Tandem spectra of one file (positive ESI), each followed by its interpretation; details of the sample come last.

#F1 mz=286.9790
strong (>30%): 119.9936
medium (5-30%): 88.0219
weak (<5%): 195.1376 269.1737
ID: Not annotated. RT = 1331 s

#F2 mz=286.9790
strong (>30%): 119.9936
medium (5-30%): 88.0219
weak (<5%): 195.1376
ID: Unassigned. RT = 1334 s

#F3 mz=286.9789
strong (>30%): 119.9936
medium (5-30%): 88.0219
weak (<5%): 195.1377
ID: Not annotated. RT = 1336 s

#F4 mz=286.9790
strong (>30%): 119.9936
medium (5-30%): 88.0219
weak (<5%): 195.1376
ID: Unknown. RT = 1337 s

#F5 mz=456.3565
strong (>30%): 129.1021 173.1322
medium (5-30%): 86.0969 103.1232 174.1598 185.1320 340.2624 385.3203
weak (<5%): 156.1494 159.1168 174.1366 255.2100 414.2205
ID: Formula only (level 4): C28H45N3O2, [M+H]+. RT = 1362 s.
Annotated peaks: 385.3203 = C25H41N2O+ | 340.2624 = C23H34NO+ | 255.2100 = C19H27+ | 185.1320 = C14H17+ | 174.1598 = C8H20N3O+ | 173.1322 = C13H17+ | 129.1021 = C6H13N2O+ | 103.1232 = C5H15N2+ | 86.0969 = C5H12N+

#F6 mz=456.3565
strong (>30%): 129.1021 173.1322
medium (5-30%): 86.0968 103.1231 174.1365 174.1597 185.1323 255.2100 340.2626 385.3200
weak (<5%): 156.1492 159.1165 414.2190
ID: Level 4: C28H45N3O2 | [M+H]+. RT = 1364 s.
Annotated peaks: 385.3200 = C25H41N2O+ | 340.2626 = C23H34NO+ | 255.2100 = C19H27+ | 185.1323 = C14H17+ | 174.1597 = C8H20N3O+ | 173.1322 = C13H17+ | 129.1021 = C6H13N2O+ | 103.1231 = C5H15N2+ | 86.0968 = C5H12N+

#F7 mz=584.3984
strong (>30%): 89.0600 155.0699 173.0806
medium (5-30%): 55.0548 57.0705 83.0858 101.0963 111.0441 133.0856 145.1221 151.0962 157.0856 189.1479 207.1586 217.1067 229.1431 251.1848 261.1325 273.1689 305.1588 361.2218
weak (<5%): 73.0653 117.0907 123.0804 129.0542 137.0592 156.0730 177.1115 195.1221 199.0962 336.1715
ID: Likely formula C28H54O11 ([M+NH4]+, ion C28H58NO11+). Confidence 0.99. RT = 1446 s.
Annotated peaks: 305.1588 = C14H25O7+ | 273.1689 = C14H25O5+ | 261.1325 = C12H21O6+ | 251.1848 = C12H27O5+ | 229.1431 = C12H21O4+ | 217.1067 = C10H17O5+ | 207.1586 = C10H23O4+ | 189.1479 = C10H21O3+ | 173.0806 = C8H13O4+ | 157.0856 = C8H13O3+ | 155.0699 = C8H11O3+ | 151.0962 = C6H15O4+ | 145.1221 = C8H17O2+ | 133.0856 = C6H13O3+ | 111.0441 = C6H7O2+ | 101.0963 = C6H13O+ | 89.0600 = C4H9O2+ | 83.0858 = C6H11+ | 73.0653 = C4H9O+ | 57.0705 = C4H9+ | 55.0548 = C4H7+
Candidates for C28H54O11 [M+NH4]+, with the chance of each: CCCCOCCOCCOCCOCCOC(=O)CCCCC(=O)OCCOCCOCCOCCCC (in silico) 17% | none of these 83%

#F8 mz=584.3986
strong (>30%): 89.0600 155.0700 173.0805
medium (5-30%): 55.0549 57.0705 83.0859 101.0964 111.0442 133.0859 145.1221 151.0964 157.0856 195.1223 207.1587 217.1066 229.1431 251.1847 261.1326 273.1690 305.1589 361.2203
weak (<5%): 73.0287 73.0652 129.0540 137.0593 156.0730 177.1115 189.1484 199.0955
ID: Likely formula C28H54O11 ([M+NH4]+, ion C28H58NO11+). Confidence 0.99. RT = 1447 s.
Annotated peaks: 305.1589 = C14H25O7+ | 273.1690 = C14H25O5+ | 261.1326 = C12H21O6+ | 251.1847 = C12H27O5+ | 229.1431 = C12H21O4+ | 217.1066 = C10H17O5+ | 207.1587 = C10H23O4+ | 195.1223 = C8H19O5+ | 189.1484 = C10H21O3+ | 173.0805 = C8H13O4+ | 157.0856 = C8H13O3+ | 155.0700 = C8H11O3+ | 151.0964 = C6H15O4+ | 145.1221 = C8H17O2+ | 133.0859 = C6H13O3+ | 111.0442 = C6H7O2+ | 101.0964 = C6H13O+ | 89.0600 = C4H9O2+ | 83.0859 = C6H11+ | 57.0705 = C4H9+ | 55.0549 = C4H7+
Candidates for C28H54O11 [M+NH4]+, with the chance of each: CCCCOCCOCCOCCOCCOC(=O)CCCCC(=O)OCCOCCOCCOCCCC (in silico) 17% | none of these 83%

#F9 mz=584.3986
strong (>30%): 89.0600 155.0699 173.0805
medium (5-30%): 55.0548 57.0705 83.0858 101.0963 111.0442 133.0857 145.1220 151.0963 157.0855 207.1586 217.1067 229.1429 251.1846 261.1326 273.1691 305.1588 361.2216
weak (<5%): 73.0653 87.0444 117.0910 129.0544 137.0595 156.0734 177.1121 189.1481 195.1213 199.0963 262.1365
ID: Likely formula C28H54O11 ([M+NH4]+, ion C28H58NO11+). Confidence 0.99. RT = 1448 s.
Annotated peaks: 305.1588 = C14H25O7+ | 273.1691 = C14H25O5+ | 261.1326 = C12H21O6+ | 251.1846 = C12H27O5+ | 229.1429 = C12H21O4+ | 217.1067 = C10H17O5+ | 207.1586 = C10H23O4+ | 173.0805 = C8H13O4+ | 157.0855 = C8H13O3+ | 155.0699 = C8H11O3+ | 151.0963 = C6H15O4+ | 145.1220 = C8H17O2+ | 133.0857 = C6H13O3+ | 111.0442 = C6H7O2+ | 101.0963 = C6H13O+ | 89.0600 = C4H9O2+ | 83.0858 = C6H11+ | 57.0705 = C4H9+ | 55.0548 = C4H7+
Candidates for C28H54O11 [M+NH4]+, with the chance of each: CCCCOCCOCCOCCOCCOC(=O)CCCCC(=O)OCCOCCOCCOCCCC (in silico) 17% | none of these 83%

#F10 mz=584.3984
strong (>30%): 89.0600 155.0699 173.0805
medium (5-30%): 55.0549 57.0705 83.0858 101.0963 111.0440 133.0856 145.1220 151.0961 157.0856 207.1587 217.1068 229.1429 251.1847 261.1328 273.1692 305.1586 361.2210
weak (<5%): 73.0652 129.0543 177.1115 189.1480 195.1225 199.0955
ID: Likely formula C28H54O11 ([M+NH4]+, ion C28H58NO11+). Confidence 0.99. RT = 1449 s.
Annotated peaks: 305.1586 = C14H25O7+ | 273.1692 = C14H25O5+ | 261.1328 = C12H21O6+ | 251.1847 = C12H27O5+ | 229.1429 = C12H21O4+ | 217.1068 = C10H17O5+ | 207.1587 = C10H23O4+ | 173.0805 = C8H13O4+ | 157.0856 = C8H13O3+ | 155.0699 = C8H11O3+ | 151.0961 = C6H15O4+ | 145.1220 = C8H17O2+ | 133.0856 = C6H13O3+ | 111.0440 = C6H7O2+ | 101.0963 = C6H13O+ | 89.0600 = C4H9O2+ | 83.0858 = C6H11+ | 57.0705 = C4H9+ | 55.0549 = C4H7+
Candidates for C28H54O11 [M+NH4]+, with the chance of each: CCCCOCCOCCOCCOCCOC(=O)CCCCC(=O)OCCOCCOCCOCCCC (in silico) 17% | none of these 83%

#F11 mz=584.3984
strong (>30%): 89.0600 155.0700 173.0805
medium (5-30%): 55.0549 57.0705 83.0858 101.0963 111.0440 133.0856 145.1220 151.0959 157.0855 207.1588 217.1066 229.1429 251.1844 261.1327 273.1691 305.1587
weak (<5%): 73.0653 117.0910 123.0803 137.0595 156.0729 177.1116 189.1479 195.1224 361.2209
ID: Likely formula C28H54O11 ([M+NH4]+, ion C28H58NO11+). Confidence 0.99. RT = 1450 s.
Annotated peaks: 305.1587 = C14H25O7+ | 273.1691 = C14H25O5+ | 261.1327 = C12H21O6+ | 251.1844 = C12H27O5+ | 229.1429 = C12H21O4+ | 217.1066 = C10H17O5+ | 207.1588 = C10H23O4+ | 195.1224 = C8H19O5+ | 173.0805 = C8H13O4+ | 157.0855 = C8H13O3+ | 155.0700 = C8H11O3+ | 151.0959 = C6H15O4+ | 145.1220 = C8H17O2+ | 133.0856 = C6H13O3+ | 111.0440 = C6H7O2+ | 101.0963 = C6H13O+ | 89.0600 = C4H9O2+ | 83.0858 = C6H11+ | 57.0705 = C4H9+ | 55.0549 = C4H7+
Candidates for C28H54O11 [M+NH4]+, with the chance of each: CCCCOCCOCCOCCOCCOC(=O)CCCCC(=O)OCCOCCOCCOCCCC (in silico) 17% | none of these 83%

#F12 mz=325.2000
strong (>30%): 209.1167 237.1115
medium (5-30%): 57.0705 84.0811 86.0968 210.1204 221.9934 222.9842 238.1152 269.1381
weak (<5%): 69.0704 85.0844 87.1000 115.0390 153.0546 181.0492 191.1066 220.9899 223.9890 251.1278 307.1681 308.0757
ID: The ion is best explained as C19H28NNaO2+. RT = 1450 s.
Annotated peaks: 237.1115 = C14H16NNaO+• | 209.1167 = C13H16NNa+• | 86.0968 = C5H12N+ | 84.0811 = C5H10N+ | 57.0705 = C4H9+

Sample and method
Run type: blank
Method: carboxylic derivatization
Dataset: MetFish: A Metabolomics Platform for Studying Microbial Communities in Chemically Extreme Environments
